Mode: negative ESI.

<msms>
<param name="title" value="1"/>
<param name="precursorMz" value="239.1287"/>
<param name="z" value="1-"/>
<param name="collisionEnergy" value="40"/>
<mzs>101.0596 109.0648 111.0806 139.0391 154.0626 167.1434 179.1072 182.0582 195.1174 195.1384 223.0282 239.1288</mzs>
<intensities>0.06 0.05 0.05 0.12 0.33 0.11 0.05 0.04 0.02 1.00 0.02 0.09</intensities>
<annotation>"" "C7H9O-" "C7H11O-" "C7H7O3-" "C8H10O3-•" "C11H19O- (loss of C2O3)" "C11H15O2- (loss of C2H4O2)" "" "" "C12H19O2- (loss of CO2)" "" "C13H19O4- (precursor)"</annotation>
</msms>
C13H19O4-; most likely C13H20O4 as [M-H]-. No structure assigned. Estimated probability 0.99. Elutes at 33 s.
Chance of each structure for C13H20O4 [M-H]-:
  CC(C)CC(=O)C1=C(O)C(CC(C)C)OC1=O: 7%
  CC(C)(C)C(=O)C1(O)OC(=O)C=C1C(C)(C)C (in silico): 7%
  none of these: 86%

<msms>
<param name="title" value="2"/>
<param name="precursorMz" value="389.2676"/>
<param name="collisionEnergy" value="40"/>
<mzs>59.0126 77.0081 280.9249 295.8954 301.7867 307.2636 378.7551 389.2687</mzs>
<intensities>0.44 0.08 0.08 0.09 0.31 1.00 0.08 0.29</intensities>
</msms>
No confident match or formula. Elutes at 191 s.

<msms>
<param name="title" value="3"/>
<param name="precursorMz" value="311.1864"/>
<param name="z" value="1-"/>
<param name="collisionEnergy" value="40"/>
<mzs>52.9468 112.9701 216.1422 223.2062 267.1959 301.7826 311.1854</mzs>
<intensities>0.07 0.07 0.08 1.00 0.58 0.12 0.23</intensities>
<annotation>"" "" "" "C15H27O- (loss of C2O4)" "C16H27O3- (loss of CO2)" "" "C17H27O5- (precursor)"</annotation>
</msms>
The ion is C17H27O5-. Estimated probability 0.99. Elutes at 33 s.

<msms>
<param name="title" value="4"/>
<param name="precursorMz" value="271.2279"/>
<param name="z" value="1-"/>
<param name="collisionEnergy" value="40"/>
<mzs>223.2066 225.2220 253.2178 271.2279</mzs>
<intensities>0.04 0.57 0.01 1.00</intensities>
<annotation>"C15H27O- (loss of CH4O2)" "C15H29O- (loss of CH2O2)" "" "C16H31O3- (precursor)"</annotation>
</msms>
The ion is C16H31O3-. Likely class: Fatty Acyls. Estimated probability 1.00. Elutes at 65 s.

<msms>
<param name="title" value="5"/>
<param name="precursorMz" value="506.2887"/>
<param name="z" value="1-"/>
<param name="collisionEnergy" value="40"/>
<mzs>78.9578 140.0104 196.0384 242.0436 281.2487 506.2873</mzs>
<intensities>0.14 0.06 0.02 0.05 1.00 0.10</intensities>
<annotation>"" "" "" "C6H13NO7P-" "C18H33O2-" "C24H45NO8P- (precursor)"</annotation>
</msms>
C24H45NO8P-; most likely C24H46NO8P as [M-H]-. No structure assigned. Likely class: Glycerophospholipids. Estimated probability 0.98. Elutes at 118 s.
Chance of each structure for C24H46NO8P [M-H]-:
  CCCCCCCCC=CCCCCCCCC(=O)OCC(COP(=O)(O)OCCN)OC=O (in silico): 15%
  CCCCCCCCC=CCCCCCCCC(=O)OC(COC=O)COP(=O)(O)OCCN (in silico): 8%
  none of these: 77%

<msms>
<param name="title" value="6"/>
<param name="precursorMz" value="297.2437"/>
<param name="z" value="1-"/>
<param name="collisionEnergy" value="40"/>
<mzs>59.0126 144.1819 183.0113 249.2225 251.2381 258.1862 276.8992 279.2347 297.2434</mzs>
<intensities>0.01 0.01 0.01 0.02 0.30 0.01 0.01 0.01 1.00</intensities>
<annotation>"" "" "" "C17H29O- (loss of CH4O2)" "C17H31O- (loss of CH2O2)" "" "" "" "C18H33O3- (precursor)"</annotation>
</msms>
The ion is C18H33O3-. Likely class: Fatty Acyls. Estimated probability 1.00. Elutes at 74 s.

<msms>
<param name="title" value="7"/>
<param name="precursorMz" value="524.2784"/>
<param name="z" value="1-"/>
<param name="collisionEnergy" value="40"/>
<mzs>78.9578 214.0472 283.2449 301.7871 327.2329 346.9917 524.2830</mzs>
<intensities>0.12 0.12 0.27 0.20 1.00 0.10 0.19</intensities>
<annotation>"" "" "" "" "C22H31O2-" "" "C27H43NO7P- (precursor)"</annotation>
</msms>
Fragments are those of a lysophosphatidylethanolamine. Mass fits LPE 22:6, C27H44NO7P, as [M-H]-. Double-bond position and branching are not determined. Elutes at 70 s.

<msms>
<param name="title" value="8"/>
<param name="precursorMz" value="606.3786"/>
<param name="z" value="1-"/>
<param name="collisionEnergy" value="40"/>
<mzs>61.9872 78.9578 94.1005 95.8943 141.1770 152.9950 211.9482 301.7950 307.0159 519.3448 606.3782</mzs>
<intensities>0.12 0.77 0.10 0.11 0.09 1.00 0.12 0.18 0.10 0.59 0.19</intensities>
<annotation>"" "" "" "" "" "C3H6O5P-" "" "" "" "C27H52O7P- (loss of C3H5NO2)" "C30H57NO9P- (precursor)"</annotation>
</msms>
The ion is C30H57NO9P-. Likely class: Glycerophospholipids. Estimated probability 1.00. Elutes at 195 s.

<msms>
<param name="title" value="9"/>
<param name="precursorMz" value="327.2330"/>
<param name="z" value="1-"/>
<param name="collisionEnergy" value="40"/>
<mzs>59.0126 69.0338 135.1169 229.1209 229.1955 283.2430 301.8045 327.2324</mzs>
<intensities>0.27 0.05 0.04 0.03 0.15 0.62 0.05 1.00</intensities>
<annotation>"" "C4H5O-" "C10H15-" "" "C17H25- (loss of C5H6O2)" "C21H31- (loss of CO2)" "" "C22H31O2- (precursor)"</annotation>
</msms>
Lipid FA 22:6 (C22H32O2, [M-H]-); chains and positions are not fixed. Estimated probability 0.95. Elutes at 120 s.

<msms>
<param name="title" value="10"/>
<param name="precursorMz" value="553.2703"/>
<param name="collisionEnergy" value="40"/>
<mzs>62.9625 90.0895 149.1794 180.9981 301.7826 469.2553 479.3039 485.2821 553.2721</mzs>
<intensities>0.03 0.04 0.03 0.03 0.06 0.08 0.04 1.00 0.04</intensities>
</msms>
No annotation. Elutes at 69 s.

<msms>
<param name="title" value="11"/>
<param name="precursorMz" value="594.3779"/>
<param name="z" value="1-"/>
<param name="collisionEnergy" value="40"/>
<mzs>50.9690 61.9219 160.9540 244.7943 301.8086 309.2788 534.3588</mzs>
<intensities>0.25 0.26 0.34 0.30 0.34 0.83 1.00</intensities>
<annotation>"" "" "" "" "" "C20H37O2-" ""</annotation>
</msms>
Level 3: LPC 20:1 | C28H56NO7P | [M+HCOO]-. The chain is known only by its carbons and double bonds. Elutes at 159 s.

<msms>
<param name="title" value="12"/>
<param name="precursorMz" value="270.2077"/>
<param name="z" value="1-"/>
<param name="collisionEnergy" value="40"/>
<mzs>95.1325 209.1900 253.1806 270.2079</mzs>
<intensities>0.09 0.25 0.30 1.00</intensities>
<annotation>"" "C14H25O- (loss of CH3NO2)" "C15H25O3- (loss of NH3)" "C15H28NO3- (precursor)"</annotation>
</msms>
The ion is C15H28NO3-. Estimated probability 0.96. Elutes at 31 s.

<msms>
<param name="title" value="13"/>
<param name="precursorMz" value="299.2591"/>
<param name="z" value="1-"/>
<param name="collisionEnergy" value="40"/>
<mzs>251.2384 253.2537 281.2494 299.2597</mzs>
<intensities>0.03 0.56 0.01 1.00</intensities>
<annotation>"C17H31O- (loss of CH4O2)" "C17H33O- (loss of CH2O2)" "" "C18H35O3- (precursor)"</annotation>
</msms>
The ion is C18H35O3-. Likely class: Fatty Acyls. Estimated probability 1.00. Elutes at 99 s.

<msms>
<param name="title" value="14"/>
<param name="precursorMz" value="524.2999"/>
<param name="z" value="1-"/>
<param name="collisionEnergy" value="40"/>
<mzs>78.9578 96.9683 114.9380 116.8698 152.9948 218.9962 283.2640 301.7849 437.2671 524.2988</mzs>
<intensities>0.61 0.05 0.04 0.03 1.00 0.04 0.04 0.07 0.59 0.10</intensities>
<annotation>"" "" "" "" "C3H6O5P-" "" "" "" "C21H42O7P- (loss of C3H5NO2)" "C24H47NO9P- (precursor)"</annotation>
</msms>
The ion is C24H47NO9P-. Likely class: Glycerophospholipids. Estimated probability 1.00. Elutes at 103 s.

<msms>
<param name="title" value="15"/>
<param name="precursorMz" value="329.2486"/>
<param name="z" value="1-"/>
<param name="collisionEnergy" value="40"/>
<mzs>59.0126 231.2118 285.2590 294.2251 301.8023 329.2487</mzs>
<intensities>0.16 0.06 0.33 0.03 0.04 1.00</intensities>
<annotation>"" "C17H27- (loss of C5H6O2)" "C21H33- (loss of CO2)" "" "" "C22H33O2- (precursor)"</annotation>
</msms>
C22H33O2-; most likely C22H34O2 as [M-H]-. No structure assigned. Likely class: Fatty Acyls. Estimated probability 0.98. Elutes at 153 s.

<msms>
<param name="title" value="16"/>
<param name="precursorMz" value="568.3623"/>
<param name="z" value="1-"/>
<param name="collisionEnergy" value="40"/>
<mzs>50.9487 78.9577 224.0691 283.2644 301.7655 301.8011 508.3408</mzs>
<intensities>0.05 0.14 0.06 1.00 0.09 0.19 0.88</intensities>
<annotation>"" "" "C7H15NO5P-" "C18H35O2-" "" "" "C25H51NO7P- (loss of C2H4O2)"</annotation>
</msms>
lysophosphatidylcholine; LPC 18:0; C26H54NO7P; [M+HCOO]-. Elutes at 152 s.

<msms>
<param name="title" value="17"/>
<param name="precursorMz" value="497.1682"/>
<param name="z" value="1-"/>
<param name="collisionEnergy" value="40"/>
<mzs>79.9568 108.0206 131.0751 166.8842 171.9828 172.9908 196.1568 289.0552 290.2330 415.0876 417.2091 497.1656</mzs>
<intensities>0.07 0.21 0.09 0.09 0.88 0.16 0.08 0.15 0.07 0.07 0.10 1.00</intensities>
<annotation>"" "C6H4O2-•" "" "" "C6H4O4S-•" "C6H5O4S-" "" "" "" "C18H23O7S2- (loss of C6H10)" "C24H33O4S- (loss of SO3)" "C24H33O7S2- (precursor)"</annotation>
</msms>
C24H33O7S2-; most likely C24H34O7S2 as [M-H]-. No structure assigned. Likely class: Benzene and substituted derivatives. Estimated probability 0.94. Elutes at 25 s.
Chance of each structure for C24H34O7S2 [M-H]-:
  4-dodecyl-2-(4-sulfophenoxy)benzenesulfonic acid, CCCCCCCCCCCCc1ccc(S(=O)(=O)O)c(Oc2ccc(S(=O)(=O)O)cc2)c1: 22%
  2-dodecyl-4-(4-sulfophenoxy)benzenesulfonic acid, CCCCCCCCCCCCc1cc(Oc2ccc(S(=O)(=O)O)cc2)ccc1S(=O)(=O)O: 7%
  2-dodecyl-6-(4-sulfophenoxy)benzenesulfonic acid, CCCCCCCCCCCCc1cccc(Oc2ccc(S(=O)(=O)O)cc2)c1S(=O)(=O)O: 7%
  2-dodecyl-3-(2-sulfophenoxy)benzenesulfonic acid, CCCCCCCCCCCCc1c(Oc2ccccc2S(=O)(=O)O)cccc1S(=O)(=O)O: 5%
  5-dodecyl-2-(4-sulfophenoxy)benzenesulfonic acid, CCCCCCCCCCCCc1ccc(Oc2ccc(S(=O)(=O)O)cc2)c(S(=O)(=O)O)c1: 4%
  none of these: 55%

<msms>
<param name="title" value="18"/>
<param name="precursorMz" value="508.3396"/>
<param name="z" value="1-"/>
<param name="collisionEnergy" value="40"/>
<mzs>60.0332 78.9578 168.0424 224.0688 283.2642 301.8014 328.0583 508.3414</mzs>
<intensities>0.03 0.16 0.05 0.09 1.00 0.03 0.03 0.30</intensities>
<annotation>"" "" "C4H11NO4P-" "C7H15NO5P-" "C18H35O2-" "" "" "C25H51NO7P- (precursor)"</annotation>
</msms>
C25H51NO7P-; most likely C25H52NO7P as [M-H]-. No structure assigned. Likely class: Glycerophospholipids. Estimated probability 0.99. Elutes at 149 s.
Chance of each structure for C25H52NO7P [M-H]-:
  CCCCCCCCCCCCCCCCCC(=O)OCC(O)COP(=O)(O)OCCN(C)C: 47%
  none of these: 53%

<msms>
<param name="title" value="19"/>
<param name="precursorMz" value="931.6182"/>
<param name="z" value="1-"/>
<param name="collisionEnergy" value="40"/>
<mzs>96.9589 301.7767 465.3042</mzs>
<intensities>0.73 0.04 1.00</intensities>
<annotation>"" "" "C27H45O4S-"</annotation>
</msms>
The ion is C54H91O8S2-. Likely class: Steroids and steroid derivatives. This ion alone may not settle the call. Estimated probability 0.98. Elutes at 186 s.

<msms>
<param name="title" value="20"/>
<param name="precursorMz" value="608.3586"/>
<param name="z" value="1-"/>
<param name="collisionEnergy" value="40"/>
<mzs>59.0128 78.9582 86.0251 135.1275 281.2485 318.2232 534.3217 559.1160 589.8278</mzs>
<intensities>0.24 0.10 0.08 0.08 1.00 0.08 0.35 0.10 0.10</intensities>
<annotation>"" "O3P-" "C3H4NO2-" "" "C18H33O2-" "C23H28N-" "" "" ""</annotation>
</msms>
The ion is C29H55NO10P-. Likely class: Glycerophospholipids. Estimated probability 0.92. Elutes at 112 s.

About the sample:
Species: Homo sapiens
MS platform: Thermo Q Exactive HF hybrid Orbitrap
Study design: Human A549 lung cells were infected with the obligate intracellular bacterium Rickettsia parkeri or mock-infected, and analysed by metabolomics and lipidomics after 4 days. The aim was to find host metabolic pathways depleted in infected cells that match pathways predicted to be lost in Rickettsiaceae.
Time: 4 days
Material: A549 cells
Treatment: mock infection (DMEM only)
Strain: A549
Study: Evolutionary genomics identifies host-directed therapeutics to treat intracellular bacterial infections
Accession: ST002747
